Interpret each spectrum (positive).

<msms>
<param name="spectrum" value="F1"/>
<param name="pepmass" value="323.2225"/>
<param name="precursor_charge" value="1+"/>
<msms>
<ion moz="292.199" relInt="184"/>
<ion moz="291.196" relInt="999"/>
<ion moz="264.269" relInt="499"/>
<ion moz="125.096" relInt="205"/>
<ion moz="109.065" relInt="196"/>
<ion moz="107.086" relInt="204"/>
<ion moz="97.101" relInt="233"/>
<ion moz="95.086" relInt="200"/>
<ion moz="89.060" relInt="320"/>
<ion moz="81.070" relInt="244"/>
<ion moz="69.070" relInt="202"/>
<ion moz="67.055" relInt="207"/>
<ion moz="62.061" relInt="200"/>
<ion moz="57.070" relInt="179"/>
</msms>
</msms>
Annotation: Composition C19H31O4+; not identified further. Retention 5.6 min.
Peak assignments: 57.070 = C4H9+; 67.055 = C5H7+; 69.070 = C5H9+; 81.070 = C6H9+; 95.086 = C7H11+; 97.101 = C7H13+; 107.086 = C8H11+; 109.065 = C7H9O+; 125.096 = C8H13O+; 291.196 = C18H27O3+

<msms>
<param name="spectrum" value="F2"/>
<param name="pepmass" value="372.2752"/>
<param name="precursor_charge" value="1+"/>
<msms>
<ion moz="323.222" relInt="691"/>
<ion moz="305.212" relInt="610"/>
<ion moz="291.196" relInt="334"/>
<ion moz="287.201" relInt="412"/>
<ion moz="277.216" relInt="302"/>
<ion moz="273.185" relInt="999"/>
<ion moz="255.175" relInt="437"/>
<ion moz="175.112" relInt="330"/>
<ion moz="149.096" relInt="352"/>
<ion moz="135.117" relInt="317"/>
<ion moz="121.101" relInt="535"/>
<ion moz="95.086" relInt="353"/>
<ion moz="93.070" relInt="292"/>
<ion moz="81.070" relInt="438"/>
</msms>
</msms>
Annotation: C20H38NO5+; most likely C20H34O5 as [M+NH4]+. No structure assigned. Retention 5.7 min.
Peak assignments: 81.070 = C6H9+; 93.070 = C7H9+; 95.086 = C7H11+; 135.117 = C10H15+; 149.096 = C10H13O+; 175.112 = C12H15O+; 255.175 = C18H23O+; 273.185 = C18H25O2+; 277.216 = C18H29O2+; 287.201 = C19H27O2+; 291.196 = C18H27O3+; 305.212 = C19H29O3+; 323.222 = C19H31O4+

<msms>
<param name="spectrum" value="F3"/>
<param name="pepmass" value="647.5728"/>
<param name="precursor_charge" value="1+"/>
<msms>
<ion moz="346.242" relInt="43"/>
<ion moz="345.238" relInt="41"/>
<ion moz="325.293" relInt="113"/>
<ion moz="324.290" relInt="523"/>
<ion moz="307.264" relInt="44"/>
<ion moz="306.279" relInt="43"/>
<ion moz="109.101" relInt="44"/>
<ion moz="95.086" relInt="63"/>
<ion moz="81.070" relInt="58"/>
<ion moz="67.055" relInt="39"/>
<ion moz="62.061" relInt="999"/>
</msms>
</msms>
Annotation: Composition C40H75N2O4+; not identified further. Retention 5.8 min.
Peak assignments: 62.061 = C2H8NO+; 81.070 = C6H9+; 95.086 = C7H11+; 109.101 = C8H13+; 306.279 = C20H36NO+; 307.264 = C20H35O2+; 324.290 = C20H38NO2+

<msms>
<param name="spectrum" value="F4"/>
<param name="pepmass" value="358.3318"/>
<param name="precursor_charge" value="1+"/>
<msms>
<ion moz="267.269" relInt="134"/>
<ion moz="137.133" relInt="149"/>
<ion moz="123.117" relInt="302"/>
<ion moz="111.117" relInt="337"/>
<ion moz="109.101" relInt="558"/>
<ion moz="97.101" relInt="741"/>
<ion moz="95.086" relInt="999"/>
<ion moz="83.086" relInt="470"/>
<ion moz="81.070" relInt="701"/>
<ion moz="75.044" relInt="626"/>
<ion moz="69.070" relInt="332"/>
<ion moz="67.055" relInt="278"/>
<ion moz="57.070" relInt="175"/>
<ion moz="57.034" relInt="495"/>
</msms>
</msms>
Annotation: Composition C21H44NO3+; not identified further. Retention 5.8 min.
Peak assignments: 57.034 = C3H5O+; 57.070 = C4H9+; 67.055 = C5H7+; 69.070 = C5H9+; 75.044 = C3H7O2+; 81.070 = C6H9+; 83.086 = C6H11+; 95.086 = C7H11+; 97.101 = C7H13+; 109.101 = C8H13+; 111.117 = C8H15+; 123.117 = C9H15+; 137.133 = C10H17+; 267.269 = C18H35O+

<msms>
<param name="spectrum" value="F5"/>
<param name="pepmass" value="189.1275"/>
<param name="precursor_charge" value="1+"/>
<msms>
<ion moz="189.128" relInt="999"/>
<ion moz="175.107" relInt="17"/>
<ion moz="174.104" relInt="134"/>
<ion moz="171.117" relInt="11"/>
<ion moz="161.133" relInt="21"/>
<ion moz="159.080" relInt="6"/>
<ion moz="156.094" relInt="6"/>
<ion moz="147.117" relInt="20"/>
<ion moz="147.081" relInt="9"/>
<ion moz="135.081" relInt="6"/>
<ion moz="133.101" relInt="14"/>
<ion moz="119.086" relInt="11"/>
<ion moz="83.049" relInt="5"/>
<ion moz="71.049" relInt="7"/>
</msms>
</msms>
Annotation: Composition C13H17O+; not identified further. May be an in-source fragment. Retention 5.8 min.
Peak assignments: 71.049 = C4H7O+; 119.086 = C9H11+; 133.101 = C10H13+; 135.081 = C9H11O+; 147.081 = C10H11O+; 147.117 = C11H15+; 159.080 = C11H11O+; 161.133 = C12H17+; 171.117 = C13H15+; 174.104 = C12H14O+•; 189.128 = C13H17O+ (precursor)

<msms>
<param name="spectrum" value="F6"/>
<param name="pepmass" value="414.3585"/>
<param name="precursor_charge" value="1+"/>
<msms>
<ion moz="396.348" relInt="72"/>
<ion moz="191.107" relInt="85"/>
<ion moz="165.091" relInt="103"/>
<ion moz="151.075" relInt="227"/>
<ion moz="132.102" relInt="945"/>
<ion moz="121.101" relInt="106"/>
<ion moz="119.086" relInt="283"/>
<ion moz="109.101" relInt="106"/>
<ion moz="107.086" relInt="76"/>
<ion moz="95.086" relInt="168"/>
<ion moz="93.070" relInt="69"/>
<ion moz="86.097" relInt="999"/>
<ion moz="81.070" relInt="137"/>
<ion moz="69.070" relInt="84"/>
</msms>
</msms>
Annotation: Composition C24H48NO4+; not identified further. Likely class: Carboxylic acids and derivatives. Retention 5.8 min.
Peak assignments: 69.070 = C5H9+; 81.070 = C6H9+; 86.097 = C5H12N+; 93.070 = C7H9+; 95.086 = C7H11+; 107.086 = C8H11+; 109.101 = C8H13+; 119.086 = C9H11+; 132.102 = C6H14NO2+; 151.075 = C9H11O2+; 165.091 = C10H13O2+; 191.107 = C12H15O2+; 396.348 = C24H46NO3+

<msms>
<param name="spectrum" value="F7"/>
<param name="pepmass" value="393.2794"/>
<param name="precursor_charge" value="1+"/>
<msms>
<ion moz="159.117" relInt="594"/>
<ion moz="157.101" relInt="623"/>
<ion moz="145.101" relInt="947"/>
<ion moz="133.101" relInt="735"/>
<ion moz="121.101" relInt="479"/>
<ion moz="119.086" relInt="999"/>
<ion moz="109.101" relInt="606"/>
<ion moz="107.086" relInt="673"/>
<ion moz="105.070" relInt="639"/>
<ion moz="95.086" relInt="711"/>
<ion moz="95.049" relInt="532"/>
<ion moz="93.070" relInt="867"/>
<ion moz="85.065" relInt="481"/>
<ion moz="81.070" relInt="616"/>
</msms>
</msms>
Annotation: C27H37O2+; most likely C27H36O2 as [M+H]+. No structure assigned. Likely class: Prenol lipids. Retention 6.1 min.
Chance of each structure for C27H36O2 [M+H]+: 3-hydroxy-10'-apo-alpha-carotenal, CC(C=CC=O)=CC=CC=C(C)C=CC=C(C)C=CC1C(C)=CC(O)CC1(C)C 0.37; other 0.63
Peak assignments: 81.070 = C6H9+; 85.065 = C5H9O+; 93.070 = C7H9+; 95.049 = C6H7O+; 95.086 = C7H11+; 105.070 = C8H9+; 107.086 = C8H11+; 109.101 = C8H13+; 119.086 = C9H11+; 133.101 = C10H13+; 145.101 = C11H13+; 157.101 = C12H13+; 159.117 = C12H15+

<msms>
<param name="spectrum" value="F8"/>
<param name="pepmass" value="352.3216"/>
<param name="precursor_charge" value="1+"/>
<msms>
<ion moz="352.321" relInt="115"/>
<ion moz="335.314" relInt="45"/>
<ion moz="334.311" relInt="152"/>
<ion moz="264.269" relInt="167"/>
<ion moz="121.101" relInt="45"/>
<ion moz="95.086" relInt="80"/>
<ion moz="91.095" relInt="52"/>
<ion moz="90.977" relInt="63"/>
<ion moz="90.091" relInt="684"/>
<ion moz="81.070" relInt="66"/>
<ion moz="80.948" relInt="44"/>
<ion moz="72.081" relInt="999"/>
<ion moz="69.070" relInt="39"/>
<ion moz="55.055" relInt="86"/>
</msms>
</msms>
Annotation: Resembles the [M+H]+ spectrum of FA 18:2 amide of norvaline (m/z 380.3159); the precursor differs by -CO. So [M+H]+ of C22H41NO2. The scaffold is a hypothesis. Retention 6.1 min.
Peak assignments: 55.055 = C4H7+; 69.070 = C5H9+; 72.081 = C4H10N+; 81.070 = C6H9+; 90.091 = C4H12NO+; 95.086 = C7H11+; 334.311 = C22H40NO+; 352.321 = C22H42NO2+ (precursor)

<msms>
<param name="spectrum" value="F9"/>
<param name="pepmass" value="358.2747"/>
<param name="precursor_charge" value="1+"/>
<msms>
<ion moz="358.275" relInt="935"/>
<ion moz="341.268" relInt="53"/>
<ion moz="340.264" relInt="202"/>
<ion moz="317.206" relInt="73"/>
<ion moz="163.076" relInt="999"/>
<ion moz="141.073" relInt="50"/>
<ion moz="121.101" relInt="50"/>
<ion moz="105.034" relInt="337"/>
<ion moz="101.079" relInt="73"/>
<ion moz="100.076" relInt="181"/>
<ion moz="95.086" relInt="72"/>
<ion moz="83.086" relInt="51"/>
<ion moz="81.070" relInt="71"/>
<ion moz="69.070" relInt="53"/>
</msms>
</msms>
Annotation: Best formula C23H35NO2 as [M+H]+; not identified further. Retention 6.1 min.
Peak assignments: 69.070 = C5H9+; 81.070 = C6H9+; 83.086 = C6H11+; 95.086 = C7H11+; 100.076 = C5H10NO+; 105.034 = C7H5O+; 163.076 = C10H11O2+; 340.264 = C23H34NO+; 358.275 = C23H36NO2+ (precursor)

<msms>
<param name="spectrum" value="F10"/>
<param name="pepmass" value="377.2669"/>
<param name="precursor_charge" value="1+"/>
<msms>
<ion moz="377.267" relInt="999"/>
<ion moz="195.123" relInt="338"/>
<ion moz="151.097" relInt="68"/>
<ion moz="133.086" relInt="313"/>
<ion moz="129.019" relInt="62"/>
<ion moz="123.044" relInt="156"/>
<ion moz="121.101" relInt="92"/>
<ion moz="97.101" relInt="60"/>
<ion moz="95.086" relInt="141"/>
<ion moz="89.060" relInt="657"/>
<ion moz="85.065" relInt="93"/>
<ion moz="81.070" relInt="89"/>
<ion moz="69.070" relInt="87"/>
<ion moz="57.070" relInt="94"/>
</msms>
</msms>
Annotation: Composition C21H38NaO4+; not identified further. Another ion of the same compound would help confirm this. Retention 6.1 min.
Peak assignments: 57.070 = C4H9+; 69.070 = C5H9+; 81.070 = C6H9+; 85.065 = C5H9O+; 95.086 = C7H11+; 97.101 = C7H13+; 123.044 = C7H7O2+; 129.019 = C5H5O4+; 151.097 = C6H15O4+; 377.267 = C21H38NaO4+ (precursor)

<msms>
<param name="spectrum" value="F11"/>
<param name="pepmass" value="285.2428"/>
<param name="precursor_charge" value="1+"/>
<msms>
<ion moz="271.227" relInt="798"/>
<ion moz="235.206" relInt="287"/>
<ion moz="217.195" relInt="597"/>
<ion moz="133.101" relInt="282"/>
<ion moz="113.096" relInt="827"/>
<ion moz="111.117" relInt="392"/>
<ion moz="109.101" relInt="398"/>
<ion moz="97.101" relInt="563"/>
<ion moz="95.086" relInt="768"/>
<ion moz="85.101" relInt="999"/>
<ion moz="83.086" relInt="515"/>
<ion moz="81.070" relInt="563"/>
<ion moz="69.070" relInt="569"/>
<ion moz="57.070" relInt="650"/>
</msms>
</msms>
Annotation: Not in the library, but it fragments like Methyl 12-hydroxyoctadecanoate (CCCCCCC(O)CCCCCCCCCCC(=O)OC) offset by -30.0470 = -C2H6. That gives C17H32O3 ([M+H]+). The scaffold is a hypothesis. Retention 6.2 min.
Peak assignments: 57.070 = C4H9+; 69.070 = C5H9+; 81.070 = C6H9+; 83.086 = C6H11+; 85.101 = C6H13+; 95.086 = C7H11+; 97.101 = C7H13+; 109.101 = C8H13+; 111.117 = C8H15+; 133.101 = C10H13+; 217.195 = C16H25+; 235.206 = C16H27O+

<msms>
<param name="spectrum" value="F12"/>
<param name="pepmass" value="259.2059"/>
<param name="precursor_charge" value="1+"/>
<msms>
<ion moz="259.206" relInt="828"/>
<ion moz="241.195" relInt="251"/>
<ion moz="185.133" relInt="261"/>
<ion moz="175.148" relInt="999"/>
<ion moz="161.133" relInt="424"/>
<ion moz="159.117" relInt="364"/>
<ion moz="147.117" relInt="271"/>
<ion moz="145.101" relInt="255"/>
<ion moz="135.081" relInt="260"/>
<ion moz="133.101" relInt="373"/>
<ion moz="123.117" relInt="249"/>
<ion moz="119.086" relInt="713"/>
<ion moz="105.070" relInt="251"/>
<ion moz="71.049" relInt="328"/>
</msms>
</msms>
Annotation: Composition C18H27O+; not identified further. Likely class: Prenol lipids. Retention 6.3 min.
Peak assignments: 71.049 = C4H7O+; 105.070 = C8H9+; 119.086 = C9H11+; 123.117 = C9H15+; 133.101 = C10H13+; 135.081 = C9H11O+; 145.101 = C11H13+; 147.117 = C11H15+; 159.117 = C12H15+; 161.133 = C12H17+; 175.148 = C13H19+; 185.133 = C14H17+; 241.195 = C18H25+; 259.206 = C18H27O+ (precursor)

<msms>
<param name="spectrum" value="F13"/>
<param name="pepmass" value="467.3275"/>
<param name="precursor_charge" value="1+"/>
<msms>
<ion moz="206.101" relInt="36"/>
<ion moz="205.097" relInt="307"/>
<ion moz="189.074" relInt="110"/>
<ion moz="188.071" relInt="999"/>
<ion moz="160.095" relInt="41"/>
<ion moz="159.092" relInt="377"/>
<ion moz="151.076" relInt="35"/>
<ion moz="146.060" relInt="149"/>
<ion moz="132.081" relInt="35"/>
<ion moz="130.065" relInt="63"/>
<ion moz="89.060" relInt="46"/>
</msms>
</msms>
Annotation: Composition C29H43N2O3+; not identified further. Likely class: Carboxylic acids and derivatives. Retention 6.3 min.
Peak assignments: 130.065 = C9H8N+; 146.060 = C9H8NO+; 159.092 = C10H11N2+; 188.071 = C11H10NO2+; 205.097 = C11H13N2O2+

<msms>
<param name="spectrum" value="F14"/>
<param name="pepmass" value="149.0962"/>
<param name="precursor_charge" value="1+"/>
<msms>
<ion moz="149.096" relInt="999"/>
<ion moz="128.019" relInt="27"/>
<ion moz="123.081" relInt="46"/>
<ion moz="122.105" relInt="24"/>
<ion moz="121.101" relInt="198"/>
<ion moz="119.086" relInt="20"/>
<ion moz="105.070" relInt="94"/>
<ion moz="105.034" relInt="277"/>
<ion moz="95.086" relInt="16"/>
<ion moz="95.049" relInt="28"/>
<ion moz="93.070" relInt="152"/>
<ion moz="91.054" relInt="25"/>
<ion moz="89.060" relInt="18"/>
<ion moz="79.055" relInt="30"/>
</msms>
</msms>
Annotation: Composition C10H13O+; not identified further. Retention 6.4 min.
Chance of each structure for C10H12O [M+H]+: Mesitaldehyde, Cc1cc(C)c(C=O)c(C)c1 0.11; Cuminaldehyde, CC(C)c1ccc(C=O)cc1 0.03; 2,4,5-trimethylbenzaldehyde, Cc1cc(C)c(C=O)cc1C 0.03; other 0.83
Peak assignments: 79.055 = C6H7+; 91.054 = C7H7+; 93.070 = C7H9+; 95.049 = C6H7O+; 95.086 = C7H11+; 105.034 = C7H5O+; 105.070 = C8H9+; 119.086 = C9H11+; 123.081 = C8H11O+; 149.096 = C10H13O+ (precursor)

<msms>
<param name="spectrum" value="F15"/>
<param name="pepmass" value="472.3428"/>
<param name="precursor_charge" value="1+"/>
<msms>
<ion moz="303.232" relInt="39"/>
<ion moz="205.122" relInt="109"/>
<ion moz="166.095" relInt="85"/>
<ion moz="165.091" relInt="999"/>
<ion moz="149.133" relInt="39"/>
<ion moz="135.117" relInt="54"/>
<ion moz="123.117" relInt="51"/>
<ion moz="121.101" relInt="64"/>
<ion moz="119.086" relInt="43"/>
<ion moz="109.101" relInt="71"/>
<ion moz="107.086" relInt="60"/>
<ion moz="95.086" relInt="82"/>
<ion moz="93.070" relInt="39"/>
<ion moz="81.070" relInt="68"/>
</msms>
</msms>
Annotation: Tentative composition C29H46NO4+. Retention 6.4 min.
Peak assignments: 81.070 = C6H9+; 95.086 = C7H11+; 107.086 = C8H11+; 109.101 = C8H13+; 119.086 = C9H11+; 123.117 = C9H15+; 135.117 = C10H15+; 165.091 = C10H13O2+; 205.122 = C13H17O2+

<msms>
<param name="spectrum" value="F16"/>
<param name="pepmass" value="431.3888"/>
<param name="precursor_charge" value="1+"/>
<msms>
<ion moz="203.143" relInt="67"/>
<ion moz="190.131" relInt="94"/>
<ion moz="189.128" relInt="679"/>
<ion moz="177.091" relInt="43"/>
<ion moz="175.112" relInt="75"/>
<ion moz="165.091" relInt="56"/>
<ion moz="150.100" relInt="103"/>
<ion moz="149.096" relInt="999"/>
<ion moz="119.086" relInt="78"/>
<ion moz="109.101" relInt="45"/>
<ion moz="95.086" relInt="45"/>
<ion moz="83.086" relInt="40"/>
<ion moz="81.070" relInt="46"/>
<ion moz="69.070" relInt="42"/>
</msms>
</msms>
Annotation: Composition C29H51O2+; not identified further. Retention 6.5 min.
Peak assignments: 69.070 = C5H9+; 81.070 = C6H9+; 95.086 = C7H11+; 109.101 = C8H13+; 119.086 = C9H11+; 149.096 = C10H13O+; 165.091 = C10H13O2+; 175.112 = C12H15O+; 177.091 = C11H13O2+; 189.128 = C13H17O+; 203.143 = C14H19O+

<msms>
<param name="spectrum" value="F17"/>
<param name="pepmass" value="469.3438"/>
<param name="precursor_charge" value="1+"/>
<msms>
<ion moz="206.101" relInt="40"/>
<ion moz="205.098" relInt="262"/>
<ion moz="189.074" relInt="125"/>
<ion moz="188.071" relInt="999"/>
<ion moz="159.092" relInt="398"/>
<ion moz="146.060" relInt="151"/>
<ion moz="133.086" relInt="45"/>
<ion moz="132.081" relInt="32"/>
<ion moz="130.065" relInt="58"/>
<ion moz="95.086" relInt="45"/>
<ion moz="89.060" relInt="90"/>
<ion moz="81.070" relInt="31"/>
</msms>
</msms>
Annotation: Composition C29H45N2O3+; not identified further. Likely class: Carboxylic acids and derivatives. Retention 6.6 min.
Peak assignments: 95.086 = C7H11+; 130.065 = C9H8N+; 146.060 = C9H8NO+; 159.092 = C10H11N2+; 188.071 = C11H10NO2+; 205.098 = C11H13N2O2+

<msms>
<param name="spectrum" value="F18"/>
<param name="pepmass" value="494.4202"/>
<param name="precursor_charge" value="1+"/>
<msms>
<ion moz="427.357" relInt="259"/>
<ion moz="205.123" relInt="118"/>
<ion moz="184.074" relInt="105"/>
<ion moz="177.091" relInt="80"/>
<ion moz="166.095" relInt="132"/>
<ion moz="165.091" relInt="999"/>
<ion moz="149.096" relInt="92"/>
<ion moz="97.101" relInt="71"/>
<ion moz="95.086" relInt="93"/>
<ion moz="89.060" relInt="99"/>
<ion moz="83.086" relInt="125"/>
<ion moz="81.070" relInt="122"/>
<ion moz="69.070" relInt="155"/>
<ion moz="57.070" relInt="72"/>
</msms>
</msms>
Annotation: C30H56NO4+; most likely C30H52O4 as [M+NH4]+. No structure assigned. Likely class: Prenol lipids. Retention 6.7 min.
Peak assignments: 57.070 = C4H9+; 69.070 = C5H9+; 81.070 = C6H9+; 83.086 = C6H11+; 95.086 = C7H11+; 97.101 = C7H13+; 149.096 = C10H13O+; 165.091 = C10H13O2+; 177.091 = C11H13O2+; 184.074 = C9H12O4+•; 205.123 = C13H17O2+; 427.357 = C29H47O2+

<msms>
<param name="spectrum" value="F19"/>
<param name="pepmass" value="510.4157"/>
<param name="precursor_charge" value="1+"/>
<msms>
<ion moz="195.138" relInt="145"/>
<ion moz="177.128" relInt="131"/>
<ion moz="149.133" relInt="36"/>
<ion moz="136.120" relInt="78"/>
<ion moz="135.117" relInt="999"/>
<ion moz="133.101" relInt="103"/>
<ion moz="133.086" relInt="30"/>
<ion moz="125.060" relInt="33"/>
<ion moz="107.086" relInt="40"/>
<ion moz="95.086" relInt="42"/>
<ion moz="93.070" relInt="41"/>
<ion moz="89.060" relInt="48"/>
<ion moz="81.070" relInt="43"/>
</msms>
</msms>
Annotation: C30H56NO5+; most likely C30H52O5 as [M+NH4]+. No structure assigned. Retention 6.8 min.
Peak assignments: 81.070 = C6H9+; 93.070 = C7H9+; 95.086 = C7H11+; 133.101 = C10H13+; 135.117 = C10H15+; 177.128 = C12H17O+; 195.138 = C12H19O2+

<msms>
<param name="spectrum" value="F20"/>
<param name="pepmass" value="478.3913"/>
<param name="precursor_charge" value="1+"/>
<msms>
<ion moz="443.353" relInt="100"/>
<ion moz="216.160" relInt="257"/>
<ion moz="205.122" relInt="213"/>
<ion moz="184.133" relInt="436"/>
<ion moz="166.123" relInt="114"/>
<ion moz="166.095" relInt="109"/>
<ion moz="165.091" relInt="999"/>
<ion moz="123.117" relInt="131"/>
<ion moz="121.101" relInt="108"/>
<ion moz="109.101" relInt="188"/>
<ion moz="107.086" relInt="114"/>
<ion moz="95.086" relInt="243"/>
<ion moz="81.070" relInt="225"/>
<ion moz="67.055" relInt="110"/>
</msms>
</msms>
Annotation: Composition C29H52NO4+; not identified further. Likely class: Prenol lipids. Retention 6.9 min.
Peak assignments: 67.055 = C5H7+; 81.070 = C6H9+; 95.086 = C7H11+; 107.086 = C8H11+; 109.101 = C8H13+; 123.117 = C9H15+; 165.091 = C10H13O2+; 166.123 = C10H16NO+; 184.133 = C10H18NO2+; 205.122 = C13H17O2+; 216.160 = C11H22NO3+; 443.353 = C29H47O3+

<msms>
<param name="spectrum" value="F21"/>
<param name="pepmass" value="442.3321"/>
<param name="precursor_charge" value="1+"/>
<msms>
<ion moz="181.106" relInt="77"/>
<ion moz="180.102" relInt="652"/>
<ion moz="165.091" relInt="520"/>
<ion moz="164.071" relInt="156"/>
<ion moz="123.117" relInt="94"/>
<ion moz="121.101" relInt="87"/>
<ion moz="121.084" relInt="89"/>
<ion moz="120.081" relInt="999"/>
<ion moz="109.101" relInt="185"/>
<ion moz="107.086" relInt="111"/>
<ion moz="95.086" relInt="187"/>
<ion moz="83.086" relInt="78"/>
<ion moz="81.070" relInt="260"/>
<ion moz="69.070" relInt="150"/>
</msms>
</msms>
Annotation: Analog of FA 18:2 amide of phenylalanine; mass difference +14.0157, +CH2. Formula C28H43NO3, [M+H]+. The formula is firmer than the structure. Retention 6.9 min.
Peak assignments: 69.070 = C5H9+; 81.070 = C6H9+; 83.086 = C6H11+; 95.086 = C7H11+; 107.086 = C8H11+; 109.101 = C8H13+; 120.081 = C8H10N+; 123.117 = C9H15+; 180.102 = C10H14NO2+

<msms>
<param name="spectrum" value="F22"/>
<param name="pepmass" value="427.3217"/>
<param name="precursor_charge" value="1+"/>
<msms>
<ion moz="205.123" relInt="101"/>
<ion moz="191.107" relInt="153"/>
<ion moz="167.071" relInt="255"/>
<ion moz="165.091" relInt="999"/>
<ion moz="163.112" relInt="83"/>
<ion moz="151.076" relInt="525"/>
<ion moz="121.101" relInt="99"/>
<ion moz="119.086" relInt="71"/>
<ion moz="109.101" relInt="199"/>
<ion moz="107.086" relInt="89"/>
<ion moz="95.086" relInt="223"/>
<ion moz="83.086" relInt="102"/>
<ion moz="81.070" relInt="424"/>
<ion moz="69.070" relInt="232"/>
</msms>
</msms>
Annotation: Composition C28H43O3+; not identified further. Likely class: Prenol lipids. Retention 7.2 min.
Chance of each structure for C28H42O3 [M+H]+: CC(C)=CCCC(C)=CCCC(C)=CCCC(C)(O)CCC1=CC(=O)C(C)=C(C)C1=O 0.11; 13'-Hydroxy-gamma-tocotrienol, CC(=CCCC(C)=CCCC(C)=CCCC1(C)CCc2cc(O)c(C)c(C)c2O1)CO 0.08; CC(C)=CCCC(C)=CCCC(C)=CCCC1(C)CC(O)c2cc(O)c(C)c(C)c2O1 0.04; CC(C)=CCCC(C)=CCCC(C)=CCCC1(C)CCc2c(C)c(OO)cc(C)c2O1 0.04; other 0.73
Peak assignments: 69.070 = C5H9+; 81.070 = C6H9+; 83.086 = C6H11+; 95.086 = C7H11+; 107.086 = C8H11+; 109.101 = C8H13+; 119.086 = C9H11+; 151.076 = C9H11O2+; 163.112 = C11H15O+; 165.091 = C10H13O2+; 167.071 = C9H11O3+; 191.107 = C12H15O2+; 205.123 = C13H17O2+

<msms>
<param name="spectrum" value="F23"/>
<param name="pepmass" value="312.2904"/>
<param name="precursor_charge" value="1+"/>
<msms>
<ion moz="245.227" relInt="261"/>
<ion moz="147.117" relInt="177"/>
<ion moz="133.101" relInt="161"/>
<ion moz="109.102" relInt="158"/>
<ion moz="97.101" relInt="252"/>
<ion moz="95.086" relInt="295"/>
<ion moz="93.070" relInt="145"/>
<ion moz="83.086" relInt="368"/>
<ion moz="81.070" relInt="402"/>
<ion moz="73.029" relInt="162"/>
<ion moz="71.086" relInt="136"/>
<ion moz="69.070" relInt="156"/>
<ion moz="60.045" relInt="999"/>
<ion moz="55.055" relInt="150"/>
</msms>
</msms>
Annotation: Composition C19H38NO2+; not identified further. Retention 7.3 min.
Peak assignments: 55.055 = C4H7+; 69.070 = C5H9+; 71.086 = C5H11+; 73.029 = C3H5O2+; 81.070 = C6H9+; 83.086 = C6H11+; 93.070 = C7H9+; 95.086 = C7H11+; 97.101 = C7H13+; 109.102 = C8H13+; 133.101 = C10H13+; 147.117 = C11H15+; 245.227 = C18H29+

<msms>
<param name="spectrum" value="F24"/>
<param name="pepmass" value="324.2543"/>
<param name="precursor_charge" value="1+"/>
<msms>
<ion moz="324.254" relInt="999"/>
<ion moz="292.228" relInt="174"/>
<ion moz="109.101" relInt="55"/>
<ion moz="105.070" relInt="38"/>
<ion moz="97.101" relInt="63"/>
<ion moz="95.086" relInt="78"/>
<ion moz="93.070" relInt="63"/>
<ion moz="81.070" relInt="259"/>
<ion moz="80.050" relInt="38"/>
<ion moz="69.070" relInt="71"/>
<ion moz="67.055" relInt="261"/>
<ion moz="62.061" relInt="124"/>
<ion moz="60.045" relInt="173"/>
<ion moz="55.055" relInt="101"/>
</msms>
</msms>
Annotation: Composition C19H34NO3+; not identified further. Retention 7.3 min.
Peak assignments: 55.055 = C4H7+; 60.045 = C2H6NO+; 62.061 = C2H8NO+; 67.055 = C5H7+; 69.070 = C5H9+; 80.050 = C5H6N+; 81.070 = C6H9+; 93.070 = C7H9+; 95.086 = C7H11+; 97.101 = C7H13+; 105.070 = C8H9+; 109.101 = C8H13+; 292.228 = C18H30NO2+; 324.254 = C19H34NO3+ (precursor)

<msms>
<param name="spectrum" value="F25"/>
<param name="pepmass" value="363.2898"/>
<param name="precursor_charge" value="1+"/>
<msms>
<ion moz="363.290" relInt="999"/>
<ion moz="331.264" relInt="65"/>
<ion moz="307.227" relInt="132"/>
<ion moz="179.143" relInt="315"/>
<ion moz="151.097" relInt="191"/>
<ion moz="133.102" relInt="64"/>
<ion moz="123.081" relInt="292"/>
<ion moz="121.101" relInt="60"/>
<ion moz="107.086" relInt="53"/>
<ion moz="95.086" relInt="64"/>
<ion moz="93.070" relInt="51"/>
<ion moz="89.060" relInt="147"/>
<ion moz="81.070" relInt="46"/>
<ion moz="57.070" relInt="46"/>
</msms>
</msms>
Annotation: Composition C23H39O3+; not identified further. Retention 7.3 min.
Chance of each structure for C23H38O3 [M+H]+: methyl 11-(3,4-dimethyl-5-pentylfuran-2-yl)undec-10-enoate, CCCCCc1oc(C=CCCCCCCCCC(=O)OC)c(C)c1C 0.13; other 0.87
Peak assignments: 57.070 = C4H9+; 81.070 = C6H9+; 93.070 = C7H9+; 95.086 = C7H11+; 107.086 = C8H11+; 123.081 = C8H11O+; 133.102 = C10H13+; 179.143 = C12H19O+; 307.227 = C19H31O3+; 331.264 = C22H35O2+; 363.290 = C23H39O3+ (precursor)

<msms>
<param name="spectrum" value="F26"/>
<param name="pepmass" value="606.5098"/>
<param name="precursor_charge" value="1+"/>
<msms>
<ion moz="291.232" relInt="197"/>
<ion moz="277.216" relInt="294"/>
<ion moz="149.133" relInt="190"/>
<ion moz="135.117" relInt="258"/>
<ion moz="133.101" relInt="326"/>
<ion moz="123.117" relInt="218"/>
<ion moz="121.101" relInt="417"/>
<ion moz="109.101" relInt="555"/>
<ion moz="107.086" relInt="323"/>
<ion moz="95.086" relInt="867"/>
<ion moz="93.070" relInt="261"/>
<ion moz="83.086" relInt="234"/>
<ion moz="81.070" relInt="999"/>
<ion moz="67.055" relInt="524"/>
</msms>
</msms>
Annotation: C37H68NO5+; most likely C37H64O5 as [M+NH4]+. No structure assigned. Retention 7.6 min.
Peak assignments: 67.055 = C5H7+; 81.070 = C6H9+; 83.086 = C6H11+; 93.070 = C7H9+; 95.086 = C7H11+; 107.086 = C8H11+; 109.101 = C8H13+; 123.117 = C9H15+; 133.101 = C10H13+; 135.117 = C10H15+; 149.133 = C11H17+; 277.216 = C18H29O2+; 291.232 = C19H31O2+

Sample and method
Species: Mus musculus
MS platform: Q Exactive
Study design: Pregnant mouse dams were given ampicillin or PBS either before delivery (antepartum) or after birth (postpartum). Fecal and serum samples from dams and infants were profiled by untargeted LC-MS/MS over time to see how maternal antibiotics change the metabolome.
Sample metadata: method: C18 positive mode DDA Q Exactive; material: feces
Project: Maternal Infant Mouse Antibiotics
Repository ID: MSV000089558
